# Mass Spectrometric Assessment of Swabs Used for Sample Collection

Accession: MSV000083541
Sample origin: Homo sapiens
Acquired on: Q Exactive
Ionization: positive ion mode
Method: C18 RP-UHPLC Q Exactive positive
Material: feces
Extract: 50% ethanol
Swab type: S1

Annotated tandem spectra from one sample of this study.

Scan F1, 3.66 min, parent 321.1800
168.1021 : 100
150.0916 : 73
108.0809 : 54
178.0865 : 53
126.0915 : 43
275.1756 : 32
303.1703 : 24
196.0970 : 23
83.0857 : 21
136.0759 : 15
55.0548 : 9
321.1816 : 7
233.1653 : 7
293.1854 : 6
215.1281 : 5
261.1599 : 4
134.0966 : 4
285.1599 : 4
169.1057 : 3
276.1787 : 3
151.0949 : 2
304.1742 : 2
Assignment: C17H25N2O4+; most likely C17H24N2O4 as [M+H]+. No structure assigned.
Assigned peaks: m/z 321.1816 C17H25N2O4+ precursor; m/z 303.1703 C17H23N2O3+; m/z 293.1854 C16H25N2O3+; m/z 275.1756 C16H23N2O2+; m/z 261.1599 C15H21N2O2+; m/z 233.1653 C14H21N2O+; m/z 215.1281 C11H19O4+; m/z 196.0970 C10H14NO3+; m/z 178.0865 C10H12NO2+; m/z 168.1021 C9H14NO2+; m/z 150.0916 C9H12NO+; m/z 136.0759 C8H10NO+; m/z 126.0915 C7H12NO+; m/z 108.0809 C7H10N+; m/z 83.0857 C6H11+; m/z 55.0548 C4H7+

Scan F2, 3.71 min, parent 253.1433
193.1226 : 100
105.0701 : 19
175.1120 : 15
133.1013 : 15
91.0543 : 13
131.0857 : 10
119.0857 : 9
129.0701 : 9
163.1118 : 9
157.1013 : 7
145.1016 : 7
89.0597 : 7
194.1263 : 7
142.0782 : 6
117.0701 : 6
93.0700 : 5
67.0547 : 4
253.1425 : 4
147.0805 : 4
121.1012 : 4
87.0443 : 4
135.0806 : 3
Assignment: C14H21O4+; most likely C14H20O4 as [M+H]+. No structure assigned.
Ranked candidates for C14H20O4 [M+H]+: CC(=O)OCCC12CCCCC13C=COC(C2)O3 0.23; C=C1CC2CC3CCCC(O)C13C(OC(C)=O)O2 0.10; CC(=O)OC1C=C2CCC3(CC2CC1)OCCO3 0.03; not listed 0.64
Assigned peaks: m/z 253.1425 C14H21O4+ precursor; m/z 193.1226 C12H17O2+; m/z 175.1120 C12H15O+; m/z 163.1118 C11H15O+; m/z 157.1013 C12H13+; m/z 147.0805 C10H11O+; m/z 145.1016 C11H13+; m/z 131.0857 C10H11+; m/z 129.0701 C10H9+; m/z 119.0857 C9H11+; m/z 117.0701 C9H9+; m/z 105.0701 C8H9+; m/z 93.0700 C7H9+; m/z 91.0543 C7H7+; m/z 67.0547 C5H7+

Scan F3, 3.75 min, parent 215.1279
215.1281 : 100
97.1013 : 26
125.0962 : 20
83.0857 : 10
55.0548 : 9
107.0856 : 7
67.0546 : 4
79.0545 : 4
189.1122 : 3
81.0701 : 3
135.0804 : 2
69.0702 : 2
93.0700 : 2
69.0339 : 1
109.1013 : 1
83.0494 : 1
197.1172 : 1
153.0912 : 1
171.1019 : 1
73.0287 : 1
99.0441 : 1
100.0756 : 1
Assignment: Composition C11H19O4+; not identified further.
Assigned peaks: m/z 215.1281 C11H19O4+ precursor; m/z 197.1172 C11H17O3+; m/z 189.1122 C9H17O4+; m/z 153.0912 C9H13O2+; m/z 135.0804 C9H11O+; m/z 125.0962 C8H13O+; m/z 109.1013 C8H13+; m/z 107.0856 C8H11+; m/z 97.1013 C7H13+; m/z 93.0700 C7H9+; m/z 83.0857 C6H11+; m/z 83.0494 C5H7O+; m/z 81.0701 C6H9+; m/z 79.0545 C6H7+; m/z 69.0702 C5H9+; m/z 69.0339 C4H5O+; m/z 67.0546 C5H7+; m/z 55.0548 C4H7+

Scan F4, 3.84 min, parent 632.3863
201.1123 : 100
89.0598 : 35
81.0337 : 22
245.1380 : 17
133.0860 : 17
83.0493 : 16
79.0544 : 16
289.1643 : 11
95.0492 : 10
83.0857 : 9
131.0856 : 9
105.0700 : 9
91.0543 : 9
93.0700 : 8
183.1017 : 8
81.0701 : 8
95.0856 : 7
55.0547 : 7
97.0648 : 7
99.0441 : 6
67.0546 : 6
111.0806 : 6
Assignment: C28H58NO14+; most likely C28H54O14 as [M+NH4]+. No structure assigned.
Ranked candidates for C28H54O14 [M+NH4]+: O=C(CCCCCCC(=O)OCCOCCOCCOCCOCCO)OCCOCCOCCOCCOCCO (in silico) 0.13; O=C(O)CCCCCCC(=O)OCCOCCOCCOCCOCCOCCOCCOCCOCCOCCO (in silico) 0.06; not listed 0.81
Assigned peaks: m/z 289.1643 C14H25O6+; m/z 245.1380 C12H21O5+; m/z 201.1123 C10H17O4+; m/z 183.1017 C10H15O3+; m/z 131.0856 C10H11+; m/z 111.0806 C7H11O+; m/z 105.0700 C8H9+; m/z 99.0441 C5H7O2+; m/z 97.0648 C6H9O+; m/z 95.0856 C7H11+; m/z 95.0492 C6H7O+; m/z 93.0700 C7H9+; m/z 91.0543 C7H7+; m/z 89.0598 C4H9O2+; m/z 83.0857 C6H11+; m/z 83.0493 C5H7O+; m/z 81.0701 C6H9+; m/z 81.0337 C5H5O+; m/z 79.0544 C6H7+; m/z 67.0546 C5H7+; m/z 55.0547 C4H7+

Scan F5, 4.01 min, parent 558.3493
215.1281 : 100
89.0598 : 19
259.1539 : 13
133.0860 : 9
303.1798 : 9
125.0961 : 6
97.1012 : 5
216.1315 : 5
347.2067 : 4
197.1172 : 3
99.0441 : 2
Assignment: C25H52NO12+; most likely C25H48O12 as [M+NH4]+. No structure assigned.
Ranked candidates for C25H48O12 [M+NH4]+: O=C(O)CCCCCCCC(=O)OCCOCCOCCOCCOCCOCCOCCOCCO (in silico) 0.13; O=C(CCCCCCCC(=O)OCCOCCOCCOCCO)OCCOCCOCCOCCO (in silico) 0.09; not listed 0.78
Assigned peaks: m/z 303.1798 C15H27O6+; m/z 259.1539 C13H23O5+; m/z 215.1281 C11H19O4+; m/z 125.0961 C8H13O+; m/z 97.1012 C7H13+; m/z 89.0598 C4H9O2+

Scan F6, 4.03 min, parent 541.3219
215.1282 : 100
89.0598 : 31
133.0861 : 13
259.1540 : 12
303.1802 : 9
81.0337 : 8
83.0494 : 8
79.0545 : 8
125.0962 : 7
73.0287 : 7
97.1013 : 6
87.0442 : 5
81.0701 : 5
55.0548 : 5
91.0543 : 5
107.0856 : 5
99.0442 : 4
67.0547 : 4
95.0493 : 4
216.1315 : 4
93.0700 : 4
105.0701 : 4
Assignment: C25H49O12+; most likely C25H48O12 as [M+H]+. No structure assigned.
Ranked candidates for C25H48O12 [M+H]+: O=C(CCCCCCCC(=O)OCCOCCOCCOCCO)OCCOCCOCCOCCO (in silico) 0.09; O=C(O)CCCCCCCC(=O)OCCOCCOCCOCCOCCOCCOCCOCCO (in silico) 0.07; not listed 0.84
Assigned peaks: m/z 303.1802 C15H27O6+; m/z 259.1540 C13H23O5+; m/z 215.1282 C11H19O4+; m/z 125.0962 C8H13O+; m/z 107.0856 C8H11+; m/z 99.0442 C5H7O2+; m/z 97.1013 C7H13+; m/z 95.0493 C6H7O+; m/z 93.0700 C7H9+; m/z 91.0543 C7H7+; m/z 89.0598 C4H9O2+; m/z 87.0442 C4H7O2+; m/z 83.0494 C5H7O+; m/z 81.0701 C6H9+; m/z 81.0337 C5H5O+; m/z 79.0545 C6H7+; m/z 73.0287 C3H5O2+; m/z 67.0547 C5H7+; m/z 55.0548 C4H7+

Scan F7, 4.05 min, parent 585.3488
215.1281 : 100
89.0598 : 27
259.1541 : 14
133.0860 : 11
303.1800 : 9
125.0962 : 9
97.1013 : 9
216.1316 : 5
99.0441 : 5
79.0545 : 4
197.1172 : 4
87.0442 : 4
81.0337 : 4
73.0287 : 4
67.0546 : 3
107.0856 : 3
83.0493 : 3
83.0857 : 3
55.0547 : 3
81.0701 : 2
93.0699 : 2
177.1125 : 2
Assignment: Composition C27H53O13+; not identified further.
Assigned peaks: m/z 303.1800 C15H27O6+; m/z 259.1541 C13H23O5+; m/z 215.1281 C11H19O4+; m/z 125.0962 C8H13O+; m/z 99.0441 C5H7O2+; m/z 97.1013 C7H13+; m/z 89.0598 C4H9O2+

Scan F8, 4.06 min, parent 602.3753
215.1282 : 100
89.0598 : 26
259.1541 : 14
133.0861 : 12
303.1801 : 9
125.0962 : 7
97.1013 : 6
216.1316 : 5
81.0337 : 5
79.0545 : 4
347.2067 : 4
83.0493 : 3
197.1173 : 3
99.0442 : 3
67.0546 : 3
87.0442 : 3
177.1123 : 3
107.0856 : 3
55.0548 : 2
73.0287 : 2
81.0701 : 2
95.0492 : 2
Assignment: C27H56NO13+; most likely C27H52O13 as [M+NH4]+. No structure assigned.
Ranked candidates for C27H52O13 [M+NH4]+: O=C(O)CCCCCCCC(=O)OCCOCCOCCOCCOCCOCCOCCOCCOCCO (in silico) 0.15; O=C(CCCCCCCC(=O)OCCOCCOCCOCCOCCO)OCCOCCOCCOCCO (in silico) 0.07; not listed 0.78
Assigned peaks: m/z 303.1801 C15H27O6+; m/z 259.1541 C13H23O5+; m/z 215.1282 C11H19O4+; m/z 125.0962 C8H13O+; m/z 97.1013 C7H13+; m/z 89.0598 C4H9O2+; m/z 81.0337 C5H5O+

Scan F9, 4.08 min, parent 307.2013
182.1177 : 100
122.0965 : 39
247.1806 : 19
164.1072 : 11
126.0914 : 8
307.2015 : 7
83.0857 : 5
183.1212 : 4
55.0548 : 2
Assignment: Tentative composition C17H27N2O3+.
Assigned peaks: m/z 307.2015 C17H27N2O3+ precursor; m/z 247.1806 C15H23N2O+; m/z 182.1177 C10H16NO2+; m/z 164.1072 C10H14NO+; m/z 126.0914 C7H12NO+; m/z 122.0965 C8H12N+; m/z 83.0857 C6H11+

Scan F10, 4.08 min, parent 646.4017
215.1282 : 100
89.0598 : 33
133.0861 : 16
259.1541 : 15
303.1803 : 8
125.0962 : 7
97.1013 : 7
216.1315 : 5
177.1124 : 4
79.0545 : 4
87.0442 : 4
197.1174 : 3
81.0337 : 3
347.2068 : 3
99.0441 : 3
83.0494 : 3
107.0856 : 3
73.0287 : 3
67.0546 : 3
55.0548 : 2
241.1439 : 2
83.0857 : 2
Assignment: C29H60NO14+; most likely C29H56O14 as [M+NH4]+. No structure assigned.
Ranked candidates for C29H56O14 [M+NH4]+: O=C(O)CCCCCCCC(=O)OCCOCCOCCOCCOCCOCCOCCOCCOCCOCCO (in silico) 0.16; not listed 0.84
Assigned peaks: m/z 303.1803 C15H27O6+; m/z 259.1541 C13H23O5+; m/z 215.1282 C11H19O4+; m/z 125.0962 C8H13O+; m/z 97.1013 C7H13+; m/z 89.0598 C4H9O2+

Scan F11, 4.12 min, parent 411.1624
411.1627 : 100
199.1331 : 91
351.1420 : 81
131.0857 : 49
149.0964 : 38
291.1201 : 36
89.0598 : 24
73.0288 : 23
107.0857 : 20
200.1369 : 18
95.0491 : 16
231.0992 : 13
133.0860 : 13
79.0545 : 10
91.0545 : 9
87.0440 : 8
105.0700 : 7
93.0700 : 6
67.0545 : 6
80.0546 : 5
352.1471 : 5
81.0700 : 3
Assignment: C18H28NaO9+; most likely C18H28O9 as [M+Na]+. No structure assigned.
Ranked candidates for C18H28O9 [M+Na]+: CC(=O)OCC(OC(C)=O)C1(C)CCC(C(C)(COC(C)=O)OC(C)=O)O1 0.09; CC(=O)OCC(C)C(OC(C)=O)C1OC(OC(C)=O)CC(OC(C)=O)C1C 0.03; not listed 0.88
Assigned peaks: m/z 411.1627 C18H28NaO9+ precursor; m/z 351.1420 C16H24NaO7+; m/z 291.1201 C14H20NaO5+; m/z 231.0992 C12H16NaO3+; m/z 199.1331 C11H19O3+; m/z 149.0964 C10H13O+; m/z 131.0857 C10H11+; m/z 107.0857 C8H11+; m/z 105.0700 C8H9+; m/z 95.0491 C6H7O+; m/z 93.0700 C7H9+; m/z 91.0545 C7H7+; m/z 89.0598 C4H9O2+; m/z 87.0440 C4H7O2+; m/z 79.0545 C6H7+; m/z 73.0288 C3H5O2+; m/z 67.0545 C5H7+

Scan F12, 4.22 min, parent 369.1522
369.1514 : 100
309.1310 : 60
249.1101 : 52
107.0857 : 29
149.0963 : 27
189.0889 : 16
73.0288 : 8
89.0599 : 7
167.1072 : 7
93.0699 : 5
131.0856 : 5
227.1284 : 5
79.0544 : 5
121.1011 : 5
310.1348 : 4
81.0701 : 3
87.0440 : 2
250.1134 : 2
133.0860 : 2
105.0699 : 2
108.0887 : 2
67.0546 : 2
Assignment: C16H26NaO8+; most likely C16H26O8 as [M+Na]+. No structure assigned.
Assigned peaks: m/z 369.1514 C16H26NaO8+ precursor; m/z 309.1310 C14H22NaO6+; m/z 249.1101 C12H18NaO4+; m/z 227.1284 C12H19O4+; m/z 189.0889 C10H14NaO2+; m/z 167.1072 C10H15O2+; m/z 149.0963 C10H13O+; m/z 131.0856 C10H11+; m/z 121.1011 C9H13+; m/z 107.0857 C8H11+; m/z 93.0699 C7H9+; m/z 89.0599 C4H9O2+; m/z 81.0701 C6H9+; m/z 79.0544 C6H7+; m/z 73.0288 C3H5O2+

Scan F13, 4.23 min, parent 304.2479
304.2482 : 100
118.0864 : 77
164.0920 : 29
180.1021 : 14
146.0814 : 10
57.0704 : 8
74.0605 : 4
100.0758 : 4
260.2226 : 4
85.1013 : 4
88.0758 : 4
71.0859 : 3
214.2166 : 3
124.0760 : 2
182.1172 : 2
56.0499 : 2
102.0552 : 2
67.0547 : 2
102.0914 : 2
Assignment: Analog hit: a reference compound | CCCCCCCCC(C)NC(C(=O)O)C(C)O | [M+H]+ | delta +44.0262 | +C2H4O. (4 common, 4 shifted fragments) Likely C16H33NO4, observed as [M+H]+. The formula is firmer than the structure.
Assigned peaks: m/z 304.2482 C16H34NO4+ precursor; m/z 260.2226 C14H30NO3+; m/z 214.2166 C13H28NO+; m/z 164.0920 C6H14NO4+; m/z 146.0814 C6H12NO3+; m/z 118.0864 C5H12NO2+; m/z 102.0552 C4H8NO2+; m/z 100.0758 C5H10NO+; m/z 85.1013 C6H13+; m/z 74.0605 C3H8NO+; m/z 71.0859 C5H11+; m/z 57.0704 C4H9+; m/z 56.0499 C3H6N+

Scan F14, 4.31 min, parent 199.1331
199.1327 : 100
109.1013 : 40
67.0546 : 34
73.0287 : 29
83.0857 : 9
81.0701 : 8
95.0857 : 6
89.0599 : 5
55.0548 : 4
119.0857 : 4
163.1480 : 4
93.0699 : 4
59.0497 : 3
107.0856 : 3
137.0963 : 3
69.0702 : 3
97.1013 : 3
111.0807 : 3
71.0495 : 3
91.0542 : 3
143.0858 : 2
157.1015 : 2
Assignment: Composition C11H19O3+; not identified further.
Assigned peaks: m/z 199.1327 C11H19O3+ precursor; m/z 137.0963 C9H13O+; m/z 119.0857 C9H11+; m/z 111.0807 C7H11O+; m/z 109.1013 C8H13+; m/z 107.0856 C8H11+; m/z 97.1013 C7H13+; m/z 95.0857 C7H11+; m/z 93.0699 C7H9+; m/z 91.0542 C7H7+; m/z 83.0857 C6H11+; m/z 81.0701 C6H9+; m/z 73.0287 C3H5O2+; m/z 71.0495 C4H7O+; m/z 69.0702 C5H9+; m/z 67.0546 C5H7+; m/z 59.0497 C3H7O+; m/z 55.0548 C4H7+

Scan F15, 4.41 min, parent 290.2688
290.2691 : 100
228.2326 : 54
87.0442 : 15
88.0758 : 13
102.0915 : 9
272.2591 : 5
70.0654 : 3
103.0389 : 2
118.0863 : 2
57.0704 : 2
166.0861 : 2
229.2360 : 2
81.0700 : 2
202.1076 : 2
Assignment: Composition C16H36NO3+; not identified further.
Assigned peaks: m/z 290.2691 C16H36NO3+ precursor; m/z 272.2591 C16H34NO2+; m/z 228.2326 C14H30NO+; m/z 118.0863 C5H12NO2+; m/z 103.0389 C4H7O3+; m/z 102.0915 C5H12NO+; m/z 88.0758 C4H10NO+; m/z 87.0442 C4H7O2+; m/z 70.0654 C4H8N+; m/z 57.0704 C4H9+

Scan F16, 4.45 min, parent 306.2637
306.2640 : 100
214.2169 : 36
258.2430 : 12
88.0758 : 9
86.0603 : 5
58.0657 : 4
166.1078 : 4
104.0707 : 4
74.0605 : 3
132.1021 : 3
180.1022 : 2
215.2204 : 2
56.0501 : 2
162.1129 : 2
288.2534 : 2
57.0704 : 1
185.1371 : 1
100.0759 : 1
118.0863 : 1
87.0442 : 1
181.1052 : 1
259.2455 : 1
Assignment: Tentative composition C16H36NO4+.
Assigned peaks: m/z 306.2640 C16H36NO4+ precursor; m/z 288.2534 C16H34NO3+; m/z 258.2430 C15H32NO2+; m/z 214.2169 C13H28NO+; m/z 166.1078 C6H16NO4+; m/z 162.1129 C7H16NO3+; m/z 132.1021 C6H14NO2+; m/z 104.0707 C4H10NO2+; m/z 88.0758 C4H10NO+; m/z 86.0603 C4H8NO+; m/z 74.0605 C3H8NO+; m/z 58.0657 C3H8N+; m/z 57.0704 C4H9+; m/z 56.0501 C3H6N+

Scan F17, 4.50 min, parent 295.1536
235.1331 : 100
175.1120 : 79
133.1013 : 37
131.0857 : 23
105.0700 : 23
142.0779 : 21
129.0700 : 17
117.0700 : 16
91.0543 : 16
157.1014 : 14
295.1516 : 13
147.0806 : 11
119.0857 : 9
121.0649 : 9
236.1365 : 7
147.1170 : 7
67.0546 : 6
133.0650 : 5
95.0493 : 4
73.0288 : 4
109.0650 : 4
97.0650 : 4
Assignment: C16H23O5+; most likely C16H22O5 as [M+H]+. No structure assigned.
Assigned peaks: m/z 295.1516 C16H23O5+ precursor; m/z 235.1331 C14H19O3+; m/z 175.1120 C12H15O+; m/z 157.1014 C12H13+; m/z 147.1170 C11H15+; m/z 147.0806 C10H11O+; m/z 142.0779 C11H10+•; m/z 133.0650 C9H9O+; m/z 131.0857 C10H11+; m/z 129.0700 C10H9+; m/z 121.0649 C8H9O+; m/z 119.0857 C9H11+; m/z 117.0700 C9H9+; m/z 109.0650 C7H9O+; m/z 105.0700 C8H9+; m/z 97.0650 C6H9O+; m/z 95.0493 C6H7O+; m/z 91.0543 C7H7+; m/z 73.0288 C3H5O2+; m/z 67.0546 C5H7+

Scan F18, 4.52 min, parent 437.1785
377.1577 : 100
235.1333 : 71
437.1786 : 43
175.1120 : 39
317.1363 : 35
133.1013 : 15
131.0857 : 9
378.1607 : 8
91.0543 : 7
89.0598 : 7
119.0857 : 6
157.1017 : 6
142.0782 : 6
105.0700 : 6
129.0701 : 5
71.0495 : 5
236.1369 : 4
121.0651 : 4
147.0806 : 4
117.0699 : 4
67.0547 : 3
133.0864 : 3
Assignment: C20H30NaO9+; most likely C20H30O9 as [M+Na]+. No structure assigned.
Ranked candidates for C20H30O9 [M+Na]+: C=C(CCOC(C)=O)CC1CC(OC(C)=O)C(OC(C)=O)C(CCOC(C)=O)O1 0.11; CC(=O)OC(C)CC(CC(CC1CC2CC(CC(=O)O2)O1)OC(C)=O)OC(C)=O (in silico) 0.09; CC(=O)OC(C)CC(CC(CC1CC(OC(C)=O)C=CO1)OC(C)=O)OC(C)=O (in silico) 0.05; C=CC(CC(COC(C)=O)OC(C)=O)OC(C=C)CC(COC(C)=O)OC(C)=O 0.04; not listed 0.71
Assigned peaks: m/z 437.1786 C20H30NaO9+ precursor; m/z 377.1577 C18H26NaO7+; m/z 317.1363 C16H22NaO5+; m/z 235.1333 C14H19O3+; m/z 175.1120 C12H15O+; m/z 157.1017 C12H13+; m/z 147.0806 C10H11O+; m/z 131.0857 C10H11+; m/z 129.0701 C10H9+; m/z 121.0651 C8H9O+; m/z 119.0857 C9H11+; m/z 105.0700 C8H9+; m/z 91.0543 C7H7+; m/z 89.0598 C4H9O2+; m/z 71.0495 C4H7O+

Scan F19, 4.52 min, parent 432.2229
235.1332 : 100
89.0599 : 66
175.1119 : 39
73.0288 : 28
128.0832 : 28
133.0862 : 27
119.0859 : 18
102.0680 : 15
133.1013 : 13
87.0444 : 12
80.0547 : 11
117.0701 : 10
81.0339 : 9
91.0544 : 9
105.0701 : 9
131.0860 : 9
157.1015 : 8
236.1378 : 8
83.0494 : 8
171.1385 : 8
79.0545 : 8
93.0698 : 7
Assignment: C20H34NO9+; most likely C20H30O9 as [M+NH4]+. No structure assigned.
Assigned peaks: m/z 235.1332 C14H19O3+; m/z 175.1119 C12H15O+; m/z 171.1385 C10H19O2+; m/z 157.1015 C12H13+; m/z 131.0860 C10H11+; m/z 119.0859 C9H11+; m/z 117.0701 C9H9+; m/z 105.0701 C8H9+; m/z 93.0698 C7H9+; m/z 91.0544 C7H7+; m/z 89.0599 C4H9O2+; m/z 87.0444 C4H7O2+; m/z 83.0494 C5H7O+; m/z 81.0339 C5H5O+; m/z 79.0545 C6H7+; m/z 73.0288 C3H5O2+

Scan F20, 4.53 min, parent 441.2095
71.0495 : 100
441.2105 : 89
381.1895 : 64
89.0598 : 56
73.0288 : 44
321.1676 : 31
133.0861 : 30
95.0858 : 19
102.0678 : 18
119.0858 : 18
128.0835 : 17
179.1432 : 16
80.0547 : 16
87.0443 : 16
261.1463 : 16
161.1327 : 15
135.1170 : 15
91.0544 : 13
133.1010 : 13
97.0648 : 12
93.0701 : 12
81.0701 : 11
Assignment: C20H34NaO9+; most likely C20H34O9 as [M+Na]+. No structure assigned.
Assigned peaks: m/z 441.2105 C20H34NaO9+ precursor; m/z 381.1895 C18H30NaO7+; m/z 321.1676 C16H26NaO5+; m/z 261.1463 C14H22NaO3+; m/z 179.1432 C12H19O+; m/z 161.1327 C12H17+; m/z 135.1170 C10H15+; m/z 119.0858 C9H11+; m/z 97.0648 C6H9O+; m/z 95.0858 C7H11+; m/z 93.0701 C7H9+; m/z 91.0544 C7H7+; m/z 89.0598 C4H9O2+; m/z 87.0443 C4H7O2+; m/z 81.0701 C6H9+; m/z 73.0288 C3H5O2+; m/z 71.0495 C4H7O+
